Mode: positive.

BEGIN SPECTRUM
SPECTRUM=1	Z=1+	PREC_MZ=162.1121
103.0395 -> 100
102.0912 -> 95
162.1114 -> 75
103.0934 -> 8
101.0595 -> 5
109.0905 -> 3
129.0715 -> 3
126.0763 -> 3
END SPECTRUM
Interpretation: Ion formula C7H16NO3+; adduct and structure open. Likely class: Organonitrogen compounds. Confidence 1.00. Observed at 0.3 min.
Fragment ions: 162.1114: C7H16NO3+ precursor; 103.0395: C4H7O3+ loss of C3H9N; 102.0912: C5H12NO+ loss of C2H4O2; 101.0595: C5H9O2+ loss of C2H7NO

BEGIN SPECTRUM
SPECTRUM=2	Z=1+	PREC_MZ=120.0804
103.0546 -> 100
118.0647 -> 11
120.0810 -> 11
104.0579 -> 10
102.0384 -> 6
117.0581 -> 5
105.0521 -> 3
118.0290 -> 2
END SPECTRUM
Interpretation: Ion formula C8H10N+; adduct and structure open. Confidence 0.92. Observed at 0.4 min.
Fragment ions: 120.0810: C8H10N+ precursor; 103.0546: C8H7+ loss of NH3

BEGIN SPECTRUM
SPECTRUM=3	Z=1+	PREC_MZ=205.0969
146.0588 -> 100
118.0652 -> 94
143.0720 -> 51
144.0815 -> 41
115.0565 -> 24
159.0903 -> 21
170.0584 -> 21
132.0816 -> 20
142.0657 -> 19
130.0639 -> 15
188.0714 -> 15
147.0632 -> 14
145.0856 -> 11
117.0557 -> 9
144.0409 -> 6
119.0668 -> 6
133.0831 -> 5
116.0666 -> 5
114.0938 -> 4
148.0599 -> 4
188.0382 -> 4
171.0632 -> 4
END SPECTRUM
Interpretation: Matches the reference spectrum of Tryptophan. Formula C11H12N2O2, ion [M+H]+, structure NC(Cc1c[nH]c2ccccc12)C(=O)O. Class: Indoles and derivatives. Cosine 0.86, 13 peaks. Observed at 0.8 min.
Fragment ions: 188.0714: C11H10NO2+ loss of NH3; 170.0584: C11H8NO+ loss of H2O + NH3; 159.0903: C10H11N2+ tryptophan immonium; 146.0588: C9H8NO+ loss of C2H5NO; 144.0815: C10H10N+ loss of CH3NO2; 142.0657: C10H8N+ loss of CH5NO2; 132.0816: C9H10N+ from *Cc1c[nH]c2ccccc12; 130.0639: C9H8N+ indolylmethyl (quinolinium); 118.0652: C8H8N+ from *c1c[nH]c2ccccc12

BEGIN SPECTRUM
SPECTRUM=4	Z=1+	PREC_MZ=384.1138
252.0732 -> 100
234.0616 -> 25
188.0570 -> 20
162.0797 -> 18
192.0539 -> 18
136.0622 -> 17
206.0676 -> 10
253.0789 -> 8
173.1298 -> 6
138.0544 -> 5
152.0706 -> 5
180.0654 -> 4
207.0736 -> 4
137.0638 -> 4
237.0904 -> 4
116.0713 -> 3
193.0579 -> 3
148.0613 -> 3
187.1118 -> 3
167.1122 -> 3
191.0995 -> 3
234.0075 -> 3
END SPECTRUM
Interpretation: Formula C14H17N5O8, ion [M+H]+. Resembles S-N6-succinyladenosine (O=C(O)CC(Nc1ncnc2c1ncn2C1OC(CO)C(O)C1O)C(=O)O) but not peak for peak; possibly an isomer. Belongs to Purine nucleosides. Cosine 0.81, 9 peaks. Observed at 0.8 min.
Fragment ions: 252.0732: C9H10N5O4+ loss of C5H8O4; 136.0622: C5H6N5+

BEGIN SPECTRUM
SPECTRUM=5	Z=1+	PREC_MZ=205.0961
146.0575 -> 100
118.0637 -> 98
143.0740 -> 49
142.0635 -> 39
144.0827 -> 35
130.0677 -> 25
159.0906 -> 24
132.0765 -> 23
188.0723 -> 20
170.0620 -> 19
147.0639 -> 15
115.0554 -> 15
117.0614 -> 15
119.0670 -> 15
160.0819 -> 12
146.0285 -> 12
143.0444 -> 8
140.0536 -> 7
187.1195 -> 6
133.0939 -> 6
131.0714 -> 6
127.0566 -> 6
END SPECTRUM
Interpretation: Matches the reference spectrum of Tryptophan. Formula C11H12N2O2, ion [M+H]+, structure NC(Cc1c[nH]c2ccccc12)C(=O)O. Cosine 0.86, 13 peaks. Observed at 1.5 min.
Fragment ions: 188.0723: C11H10NO2+ loss of NH3; 159.0906: C10H11N2+ tryptophan immonium; 142.0635: C10H8N+ loss of CH5NO2; 118.0637: C8H8N+ from *c1c[nH]c2ccccc12; 115.0554: C9H7+ loss of C2H6N2O2

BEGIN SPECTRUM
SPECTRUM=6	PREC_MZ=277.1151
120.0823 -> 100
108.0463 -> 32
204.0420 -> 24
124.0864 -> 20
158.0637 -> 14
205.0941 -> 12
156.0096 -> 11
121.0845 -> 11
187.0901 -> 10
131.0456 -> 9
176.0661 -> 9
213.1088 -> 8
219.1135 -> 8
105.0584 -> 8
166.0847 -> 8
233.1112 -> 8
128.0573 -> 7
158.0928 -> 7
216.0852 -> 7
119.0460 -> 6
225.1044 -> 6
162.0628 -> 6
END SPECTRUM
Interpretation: No confident match or formula. Observed at 2.9 min.

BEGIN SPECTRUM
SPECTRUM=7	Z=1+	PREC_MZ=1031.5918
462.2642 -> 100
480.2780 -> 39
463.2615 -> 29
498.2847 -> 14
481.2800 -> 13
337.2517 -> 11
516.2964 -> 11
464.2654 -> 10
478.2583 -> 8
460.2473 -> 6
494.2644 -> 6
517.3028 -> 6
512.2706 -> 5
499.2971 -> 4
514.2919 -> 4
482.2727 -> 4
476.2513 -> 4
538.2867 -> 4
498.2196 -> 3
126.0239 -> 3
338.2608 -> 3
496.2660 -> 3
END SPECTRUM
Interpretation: Ion formula C52H91N2O14S2+; adduct and structure open. Likely class: Steroids and steroid derivatives. Confidence 1.00. Observed at 3.8 min.
Candidates for C26H45NO7S [2M+H]+, with the chance of each: Taurocholic acid, CC(CCC(=O)NCCS(=O)(=O)O)C1CCC2C3C(O)CC4CC(O)CCC4(C)C3CC(O)C12C 0.30; CC1CC(O)CC2CC(O)C3C(CC(O)C4(C)C(C(C)CCC(=O)NCCS(=O)(=O)O)CCC34)C12 0.03; none of these 0.67

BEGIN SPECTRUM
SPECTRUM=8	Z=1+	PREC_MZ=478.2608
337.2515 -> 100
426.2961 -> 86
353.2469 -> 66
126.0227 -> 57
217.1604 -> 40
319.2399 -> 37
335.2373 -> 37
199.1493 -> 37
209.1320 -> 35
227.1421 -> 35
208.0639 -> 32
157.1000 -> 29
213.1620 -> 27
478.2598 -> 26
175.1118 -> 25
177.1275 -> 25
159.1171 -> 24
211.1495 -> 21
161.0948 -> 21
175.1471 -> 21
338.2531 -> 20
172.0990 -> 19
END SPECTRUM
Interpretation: Ion formula C26H40NO5S+; adduct and structure open. Likely class: Steroids and steroid derivatives. Confidence 0.96. Observed at 4.7 min.
Fragment ions: 478.2598: C26H40NO5S+ precursor; 337.2515: C24H33O+ loss of C2H7NO4S; 319.2399: C24H31+ loss of C2H9NO5S; 227.1421: C16H19O+; 213.1620: C16H21+; 209.1320: C16H17+; 208.0639: C7H14NO4S+; 177.1275: C12H17O+; 175.1471: C13H19+; 175.1118: C12H15O+; 161.0948: C11H13O+; 159.1171: C12H15+; 157.1000: C12H13+; 126.0227: C2H8NO3S+

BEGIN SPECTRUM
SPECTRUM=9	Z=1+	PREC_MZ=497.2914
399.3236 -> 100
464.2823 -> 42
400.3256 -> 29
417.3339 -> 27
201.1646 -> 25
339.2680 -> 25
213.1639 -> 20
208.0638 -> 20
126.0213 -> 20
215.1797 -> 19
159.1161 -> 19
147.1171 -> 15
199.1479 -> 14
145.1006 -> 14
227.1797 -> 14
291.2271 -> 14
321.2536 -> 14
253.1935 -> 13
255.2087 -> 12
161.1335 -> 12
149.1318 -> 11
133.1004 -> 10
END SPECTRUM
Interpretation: [M+H-2H2O]+ of C27H48O8S: 5b-Cyprinol sulfate, CC(CCCC(CO)COS(=O)(=O)O)C1CCC2C3C(O)CC4CC(O)CCC4(C)C3CC(O)C12C, or an isomer much like it. Likely class: Steroids and steroid derivatives. Confidence 0.95. Observed at 4.8 min.
Candidates for C27H48O8S [M+H-2H2O]+, with the chance of each: 5b-Cyprinol sulfate, CC(CCCC(CO)COS(=O)(=O)O)C1CCC2C3C(O)CC4CC(O)CCC4(C)C3CC(O)C12C 0.29; none of these 0.71
Fragment ions: 417.3339: C27H45O3+ loss of SO3; 399.3236: C27H43O2+ loss of H2O4S; 255.2087: C19H27+; 253.1935: C19H25+; 227.1797: C17H23+; 215.1797: C16H23+; 213.1639: C16H21+; 201.1646: C15H21+; 199.1479: C15H19+; 161.1335: C12H17+; 159.1161: C12H15+; 149.1318: C11H17+; 147.1171: C11H15+; 145.1006: C11H13+; 133.1004: C10H13+

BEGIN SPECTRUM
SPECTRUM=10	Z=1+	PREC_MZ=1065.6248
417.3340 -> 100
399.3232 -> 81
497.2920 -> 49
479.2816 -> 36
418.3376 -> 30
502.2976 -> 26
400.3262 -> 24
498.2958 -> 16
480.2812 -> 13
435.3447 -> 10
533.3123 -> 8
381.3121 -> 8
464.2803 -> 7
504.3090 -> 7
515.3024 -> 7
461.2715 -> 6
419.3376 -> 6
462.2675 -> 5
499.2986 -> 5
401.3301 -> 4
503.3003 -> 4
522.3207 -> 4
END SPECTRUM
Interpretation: Ion formula C54H97O16S2+; adduct and structure open. Confidence 1.00. Observed at 4.8 min.
Candidates for C27H48O8S [2M+H]+, with the chance of each: 5b-Cyprinol sulfate, CC(CCCC(CO)COS(=O)(=O)O)C1CCC2C3C(O)CC4CC(O)CCC4(C)C3CC(O)C12C 0.24; CC(CCCC(CO)COS(=O)(=O)O)C1CCC2C3C(O)CC4CC(O)CCC4(C)C3C(O)CC12C 0.07; CC(CCCC(C)(O)COS(=O)(=O)O)C1CCC2C3C(O)CC4CC(O)CCC4(C)C3CC(O)C12C 0.03; none of these 0.66
Fragment ions: 435.3447: C27H47O4+; 417.3340: C27H45O3+; 399.3232: C27H43O2+; 381.3121: C27H41O+

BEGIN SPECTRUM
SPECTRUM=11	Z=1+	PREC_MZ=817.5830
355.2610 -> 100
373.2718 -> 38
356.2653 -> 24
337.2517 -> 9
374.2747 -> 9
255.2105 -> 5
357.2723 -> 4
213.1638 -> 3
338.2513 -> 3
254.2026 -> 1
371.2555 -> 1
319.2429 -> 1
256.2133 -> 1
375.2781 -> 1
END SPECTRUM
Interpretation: Ion formula C48H81O10+; adduct and structure open. Confidence 1.00. Observed at 4.9 min.
Fragment ions: 373.2718: C24H37O3+; 355.2610: C24H35O2+; 337.2517: C24H33O+; 255.2105: C19H27+

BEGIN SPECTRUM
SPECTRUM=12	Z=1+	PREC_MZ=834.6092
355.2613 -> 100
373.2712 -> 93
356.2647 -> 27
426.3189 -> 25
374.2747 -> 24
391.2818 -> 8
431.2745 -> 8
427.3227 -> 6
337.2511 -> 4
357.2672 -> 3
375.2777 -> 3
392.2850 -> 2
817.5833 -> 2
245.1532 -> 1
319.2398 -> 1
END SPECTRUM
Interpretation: Ion formula C48H84NO10+; adduct and structure open. Likely class: Steroids and steroid derivatives. Confidence 0.97. Observed at 5.0 min.
Fragment ions: 391.2818: C24H39O4+; 373.2712: C24H37O3+; 355.2613: C24H35O2+

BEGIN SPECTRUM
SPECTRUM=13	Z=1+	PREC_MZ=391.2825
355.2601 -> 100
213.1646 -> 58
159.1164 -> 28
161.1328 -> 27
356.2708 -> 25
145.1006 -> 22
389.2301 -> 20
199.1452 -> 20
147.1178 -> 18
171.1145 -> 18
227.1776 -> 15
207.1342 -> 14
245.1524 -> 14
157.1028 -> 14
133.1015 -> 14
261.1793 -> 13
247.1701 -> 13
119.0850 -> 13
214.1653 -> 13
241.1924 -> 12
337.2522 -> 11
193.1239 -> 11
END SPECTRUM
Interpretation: cholic acid, C24H40O5, [M+H-H2O]+, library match (level 2). SMILES CC(CCC(=O)O)C1CCC2C3C(O)CC4CC(O)CCC4(C)C3CC(O)C12C Could also be Cygnocholic acid (CC(CCC(=O)O)C1CC(O)C2C3C(O)CC4CC(O)CCC4(C)C3CCC12C). Observed at 5.0 min.
Fragment ions: 355.2601: C24H35O2+ loss of 2 H2O; 337.2522: C24H33O+ loss of 3 H2O; 247.1701: C16H23O2+ loss of C8H16O2; 245.1524: C16H21O2+ loss of C8H18O2; 241.1924: C18H25+ loss of C6H14O4; 227.1776: C17H23+ loss of C7H16O4; 213.1646: C16H21+ loss of C8H18O4; 193.1239: C12H17O2+ loss of C12H22O2; 161.1328: C12H17+; 159.1164: C12H15+; 147.1178: C11H15+; 145.1006: C11H13+; 133.1015: C10H13+; 119.0850: C9H11+

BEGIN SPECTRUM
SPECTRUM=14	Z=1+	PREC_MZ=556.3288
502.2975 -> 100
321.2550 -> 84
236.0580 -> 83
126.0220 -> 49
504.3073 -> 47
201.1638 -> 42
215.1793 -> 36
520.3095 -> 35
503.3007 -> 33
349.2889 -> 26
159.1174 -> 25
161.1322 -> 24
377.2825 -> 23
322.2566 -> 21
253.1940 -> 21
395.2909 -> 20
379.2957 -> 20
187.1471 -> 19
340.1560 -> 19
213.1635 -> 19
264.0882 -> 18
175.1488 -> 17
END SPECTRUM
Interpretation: Ion formula C29H50NO7S+; adduct and structure open. Likely class: Steroids and steroid derivatives. Confidence 1.00. Observed at 5.0 min.
Fragment ions: 520.3095: C29H46NO5S+ loss of 2 H2O; 502.2975: C29H44NO4S+ loss of 3 H2O; 395.2909: C27H39O2+ loss of C2H11NO5S; 379.2957: C27H39O+ loss of C2H11NO6S; 377.2825: C27H37O+ loss of C2H13NO6S; 340.1560: C17H26NO4S+; 253.1940: C19H25+; 236.0580: C8H14NO5S+; 215.1793: C16H23+; 213.1635: C16H21+; 201.1638: C15H21+; 187.1471: C14H19+; 175.1488: C13H19+; 161.1322: C12H17+; 159.1174: C12H15+; 126.0220: C2H8NO3S+

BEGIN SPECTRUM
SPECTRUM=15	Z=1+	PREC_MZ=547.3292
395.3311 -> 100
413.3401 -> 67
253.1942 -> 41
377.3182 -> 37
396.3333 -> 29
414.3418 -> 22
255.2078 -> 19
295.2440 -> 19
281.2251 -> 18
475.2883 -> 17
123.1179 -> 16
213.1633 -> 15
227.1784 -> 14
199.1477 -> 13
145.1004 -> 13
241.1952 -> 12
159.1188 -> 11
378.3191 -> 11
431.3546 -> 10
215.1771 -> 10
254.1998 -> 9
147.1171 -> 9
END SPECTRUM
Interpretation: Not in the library, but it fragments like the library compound (CC(CCCC(C)(O)COS(=O)(=O)O)C1CCC2C3C(O)CC4CC(O)CCC4(C)C3CC(O)C12C) offset by +14.0157 = +CH2. Formula C28H50O8S, [M+H]+. Most simply one more CH2 (methylated form or homolog), position undetermined. The link is tentative. Observed at 5.1 min.
Fragment ions: 475.2883: C28H43O4S+ loss of H8O4; 431.3546: C25H51O3S+ loss of C3O5; 413.3401: C25H49O2S+ loss of C3H2O6; 395.3311: C25H47OS+ loss of C3H4O7; 281.2251: C21H29+; 255.2078: C19H27+; 253.1942: C19H25+; 241.1952: C18H25+; 227.1784: C17H23+; 215.1771: C16H23+; 213.1633: C16H21+; 199.1477: C15H19+; 159.1188: C9H19S+; 147.1171: C11H15+; 145.1004: C11H13+; 123.1179: C9H15+

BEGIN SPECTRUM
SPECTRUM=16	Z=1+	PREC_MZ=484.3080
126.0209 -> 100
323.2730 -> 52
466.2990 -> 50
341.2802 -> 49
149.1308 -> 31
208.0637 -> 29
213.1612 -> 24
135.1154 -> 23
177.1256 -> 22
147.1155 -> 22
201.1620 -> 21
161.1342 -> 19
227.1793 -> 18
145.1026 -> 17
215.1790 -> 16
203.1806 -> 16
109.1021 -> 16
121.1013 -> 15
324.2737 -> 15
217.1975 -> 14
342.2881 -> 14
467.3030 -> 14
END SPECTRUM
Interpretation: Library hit: Taurolithocholic acid; C26H45NO5S; [M+H]+; OC1CCC2(C)C(CCC3C2CCC2(C)C(C(C)CCC(=O)NCCS(=O)(=O)O)CCC32)C1. Could also be CC(CCC(=O)NCCS(=O)(=O)O)C1CCC2C3CCC4CCCCC4(C)C3CC(O)C12C. (Lipids and lipid-like molecules / Steroids and steroid derivatives). Observed at 5.3 min.
Fragment ions: 466.2990: C26H44NO4S+ loss of H2O; 341.2802: C24H37O+ loss of C2H9NO4S; 227.1793: C17H23+; 217.1975: C13H29S+; 215.1790: C16H23+; 208.0637: C7H14NO4S+; 201.1620: C15H21+; 177.1256: C12H17O+; 161.1342: C9H21S+; 149.1308: C11H17+; 147.1155: C11H15+; 135.1154: C10H15+; 126.0209: C2H8NO3S+; 121.1013: C9H13+; 109.1021: C8H13+

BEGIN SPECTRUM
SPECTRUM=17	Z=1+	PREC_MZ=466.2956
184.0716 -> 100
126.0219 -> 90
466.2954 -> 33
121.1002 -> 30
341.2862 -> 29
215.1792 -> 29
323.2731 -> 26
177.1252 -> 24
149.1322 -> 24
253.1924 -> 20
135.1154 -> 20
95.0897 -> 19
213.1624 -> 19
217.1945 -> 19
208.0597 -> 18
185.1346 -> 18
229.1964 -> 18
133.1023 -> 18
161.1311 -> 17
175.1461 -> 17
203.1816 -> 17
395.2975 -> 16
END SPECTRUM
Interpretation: Precursor ion composition C26H44NO4S+; no structure assigned. Possibly an in-source product of scan 16. Observed at 5.3 min.
Fragment ions: 466.2954: C26H44NO4S+ precursor; 395.2975: C24H43O2S+ loss of C2HNO2; 253.1924: C19H25+; 217.1945: C16H25+; 215.1792: C16H23+; 213.1624: C16H21+; 208.0597: C10H10NO4+; 203.1816: C12H27S+; 185.1346: C11H21S+; 175.1461: C13H19+; 161.1311: C12H17+; 149.1322: C11H17+; 135.1154: C10H15+; 133.1023: C10H13+; 126.0219: C2H8NO3S+; 121.1002: C9H13+

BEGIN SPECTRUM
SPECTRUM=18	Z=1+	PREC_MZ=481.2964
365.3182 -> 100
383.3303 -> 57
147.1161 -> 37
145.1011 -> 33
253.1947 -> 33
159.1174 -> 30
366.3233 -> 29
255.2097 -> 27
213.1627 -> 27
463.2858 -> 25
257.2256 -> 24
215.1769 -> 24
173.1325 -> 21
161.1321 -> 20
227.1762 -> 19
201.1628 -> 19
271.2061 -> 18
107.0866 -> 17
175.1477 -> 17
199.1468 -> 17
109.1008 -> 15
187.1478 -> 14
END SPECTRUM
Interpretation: Level 3: related to the [M+H-H2O]+ ion of CARP toxin, CC(CCCC(CO)COS(=O)(=O)O)C1CCC2C3C(O)CC4CC(O)CCC4(C)C3CC(O)C12C, with -H2O2 (-34.0055 Da). That gives C27H45O5S+. The scaffold is a hypothesis. Observed at 5.4 min.
Fragment ions: 383.3303: C27H43O+ loss of H2O4S; 257.2256: C19H29+; 255.2097: C19H27+; 253.1947: C19H25+; 215.1769: C16H23+; 213.1627: C16H21+; 201.1628: C15H21+; 199.1468: C15H19+; 187.1478: C14H19+; 175.1477: C13H19+; 173.1325: C13H17+; 161.1321: C12H17+; 159.1174: C12H15+; 147.1161: C11H15+; 145.1011: C11H13+; 109.1008: C8H13+; 107.0866: C8H11+

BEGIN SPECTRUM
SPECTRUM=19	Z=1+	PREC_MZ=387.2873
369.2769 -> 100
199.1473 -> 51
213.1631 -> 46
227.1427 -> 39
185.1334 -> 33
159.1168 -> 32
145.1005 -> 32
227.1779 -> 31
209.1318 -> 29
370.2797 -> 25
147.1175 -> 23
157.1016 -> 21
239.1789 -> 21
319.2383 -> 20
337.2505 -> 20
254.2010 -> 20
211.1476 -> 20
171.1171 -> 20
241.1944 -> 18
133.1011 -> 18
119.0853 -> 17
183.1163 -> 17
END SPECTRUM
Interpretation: Ion formula C25H39O3+; adduct and structure open. Likely class: Steroids and steroid derivatives. Confidence 1.00. Observed at 5.6 min.
Fragment ions: 369.2769: C25H37O2+ loss of H2O; 337.2505: C24H33O+ loss of CH6O2; 319.2383: C24H31+ loss of CH8O3; 241.1944: C18H25+ loss of C7H14O3; 239.1789: C18H23+ loss of C7H16O3; 227.1779: C17H23+ loss of C8H16O3; 227.1427: C16H19O+ loss of C9H20O2; 213.1631: C16H21+ loss of C9H18O3; 211.1476: C16H19+ loss of C9H20O3; 209.1318: C16H17+ loss of C9H22O3; 199.1473: C15H19+ loss of C10H20O3; 185.1334: C14H17+; 183.1163: C14H15+; 171.1171: C13H15+; 159.1168: C12H15+; 157.1016: C12H13+; 147.1175: C11H15+; 145.1005: C11H13+; 133.1011: C10H13+; 119.0853: C9H11+

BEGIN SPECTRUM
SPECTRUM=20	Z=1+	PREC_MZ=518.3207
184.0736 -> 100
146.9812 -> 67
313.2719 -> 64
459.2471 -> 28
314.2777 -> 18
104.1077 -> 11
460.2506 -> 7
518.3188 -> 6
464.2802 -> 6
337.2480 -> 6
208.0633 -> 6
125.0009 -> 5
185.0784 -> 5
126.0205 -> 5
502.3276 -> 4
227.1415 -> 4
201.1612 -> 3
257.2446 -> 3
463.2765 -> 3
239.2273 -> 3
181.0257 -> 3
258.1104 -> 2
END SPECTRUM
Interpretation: Ion formula C24H50NNaO7P+; adduct and structure open. Likely class: Glycerophospholipids. Confidence 1.00. Observed at 5.8 min.
Fragment ions: 518.3188: C24H50NNaO7P+ precursor; 459.2471: C21H41NaO7P+ loss of C3H9N; 313.2719: C19H37O3+; 146.9812: C2H5NaO4P+; 104.1077: C5H14NO+

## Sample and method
Source given for the study: animalia
MS platform: maXis
Preparation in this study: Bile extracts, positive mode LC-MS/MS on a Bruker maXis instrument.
Material: bile
Method: positive mode LC-MS/MS, maXis
Project: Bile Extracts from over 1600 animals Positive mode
